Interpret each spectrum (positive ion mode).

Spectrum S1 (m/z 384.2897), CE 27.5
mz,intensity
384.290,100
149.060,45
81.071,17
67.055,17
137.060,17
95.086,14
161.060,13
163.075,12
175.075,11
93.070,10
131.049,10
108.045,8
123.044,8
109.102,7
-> The ion is C25H38NO2+. Confidence 0.99.
Annotated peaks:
384.290: C25H38NO2+ (precursor)
175.075: C11H11O2+
163.075: C10H11O2+
161.060: C10H9O2+
149.060: C9H9O2+
137.060: C8H9O2+
131.049: C9H7O+
123.044: C7H7O2+
109.102: C8H13+
108.045: C6H6NO+
95.086: C7H11+
93.070: C7H9+
81.071: C6H9+
67.055: C5H7+

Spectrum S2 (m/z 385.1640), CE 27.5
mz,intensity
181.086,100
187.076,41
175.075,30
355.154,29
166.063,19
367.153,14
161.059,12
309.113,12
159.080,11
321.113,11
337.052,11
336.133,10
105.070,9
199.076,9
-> The ion is C22H25O6+. Confidence 1.00.
Annotated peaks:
367.153: C22H23O5+ (loss of H2O)
355.154: C21H23O5+ (loss of CH2O)
321.113: C20H17O4+ (loss of C2H8O2)
309.113: C19H17O4+ (loss of C3H8O2)
199.076: C13H11O2+
187.076: C12H11O2+
181.086: C10H13O3+
175.075: C11H11O2+
166.063: C9H10O3+•
161.059: C10H9O2+
159.080: C11H11O+
105.070: C8H9+

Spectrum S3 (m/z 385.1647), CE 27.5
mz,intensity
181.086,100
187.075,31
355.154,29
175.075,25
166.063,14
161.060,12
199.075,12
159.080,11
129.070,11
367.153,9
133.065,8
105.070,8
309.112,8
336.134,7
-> The ion is C22H25O6+. Confidence 1.00.
Annotated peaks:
367.153: C22H23O5+ (loss of H2O)
355.154: C21H23O5+ (loss of CH2O)
309.112: C19H17O4+ (loss of C3H8O2)
199.075: C13H11O2+
187.075: C12H11O2+
181.086: C10H13O3+
175.075: C11H11O2+
166.063: C9H10O3+•
161.060: C10H9O2+
159.080: C11H11O+
133.065: C9H9O+
129.070: C10H9+
105.070: C8H9+

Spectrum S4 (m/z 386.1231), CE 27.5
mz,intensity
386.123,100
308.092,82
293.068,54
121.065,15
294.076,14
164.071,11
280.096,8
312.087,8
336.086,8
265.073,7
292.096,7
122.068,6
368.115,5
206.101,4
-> C20H20NO7+; most likely C20H19NO7 as [M+H]+. No structure assigned. Confidence 0.84.
Annotated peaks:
386.123: C20H20NO7+ (precursor)
368.115: C20H18NO6+ (loss of H2O)
336.086: C19H14NO5+ (loss of CH6O2)
312.087: C17H14NO5+ (loss of C3H6O2)
308.092: C18H14NO4+ (loss of C2H6O3)
294.076: C17H12NO4+ (loss of C3H8O3)
293.068: C17H11NO4+•
292.096: C18H14NO3+ (loss of C2H6O4)
280.096: C17H14NO3+
164.071: C9H10NO2+
121.065: C8H9O+
Possible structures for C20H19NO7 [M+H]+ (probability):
COC(=O)C(O)(CO)C1Cc2c(cc(O)c3c(=O)c4ccccc4n(C)c23)O1, p=0.35
something else, p=0.65

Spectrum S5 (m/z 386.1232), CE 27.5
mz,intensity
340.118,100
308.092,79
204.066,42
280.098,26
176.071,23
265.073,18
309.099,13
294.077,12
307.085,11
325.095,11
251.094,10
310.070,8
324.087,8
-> C20H20NO7+; most likely C20H19NO7 as [M+H]+. No structure assigned. Confidence 0.76.
Annotated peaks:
340.118: C19H18NO5+ (loss of CH2O2)
325.095: C18H15NO5+•
324.087: C18H14NO5+ (loss of C2H6O2)
310.070: C17H12NO5+ (loss of C3H8O2)
309.099: C18H15NO4+•
308.092: C18H14NO4+ (loss of C2H6O3)
307.085: C18H13NO4+•
294.077: C17H12NO4+ (loss of C3H8O3)
280.098: C17H14NO3+
265.073: C16H11NO3+•
251.094: C16H13NO2+•
204.066: C11H10NO3+
176.071: C10H10NO2+

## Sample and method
Source given for the study: Coptis chinensis
Acquired on: Q Exactive
Project: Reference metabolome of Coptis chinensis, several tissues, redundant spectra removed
